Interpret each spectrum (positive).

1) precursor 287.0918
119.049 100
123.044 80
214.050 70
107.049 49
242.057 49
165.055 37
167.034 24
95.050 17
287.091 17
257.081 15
Fragment formulas: 165.055 C9H9O3+, 123.044 C7H7O2+, 119.049 C8H7O+, 107.049 C7H7O+. Ion C16H15O5+, likely [M+H]+ of C16H14O5; structure open. tR 170 s.

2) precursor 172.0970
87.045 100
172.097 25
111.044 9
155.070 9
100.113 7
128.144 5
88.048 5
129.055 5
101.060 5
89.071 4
Assigned ions: 155.070 C8H11O3+, 111.044 C6H7O2+, 87.045 C4H7O2+. The ion is C8H14NO3+. tR 171 s.

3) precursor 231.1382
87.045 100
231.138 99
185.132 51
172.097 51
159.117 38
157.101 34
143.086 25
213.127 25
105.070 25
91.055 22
The ion is C15H19O2+. tR 173 s.
Ranked candidates: Dehydrocostus lactone, C=C1C(=O)OC2C1CCC(=C)C1CCC(=C)C12 as [M+H]+ (0.08) | Atractylenolide III, C=C1CCCC2(C)CC3(O)OC(=O)C(C)=C3CC12 as [M+H-H2O]+ (0.04) | C=C1C(=O)OC2C1CCC1(C)C3CC3C(=C)C21 as [M+H]+ (0.03) | other (0.85)

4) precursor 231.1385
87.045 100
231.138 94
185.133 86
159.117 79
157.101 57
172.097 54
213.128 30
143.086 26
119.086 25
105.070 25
The ion is C15H19O2+. tR 167 s.

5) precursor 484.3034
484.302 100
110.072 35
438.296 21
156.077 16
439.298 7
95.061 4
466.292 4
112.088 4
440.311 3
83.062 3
Fragments: 438.296 C23H40N3O5+, 110.072 C5H8N3+. Formula only (level 4): C24H41N3O7, [M+H]+. tR 174 s.

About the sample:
Organism: Zea mays
MS platform: Q-Exactive
Study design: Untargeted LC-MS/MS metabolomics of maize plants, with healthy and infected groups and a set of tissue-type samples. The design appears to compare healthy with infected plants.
Health: infected
Method: Q-Exactive LC-MS/MS
Study: 3D-Maize I
Keywords: Maize, Metabolomics, LC-MS/MS
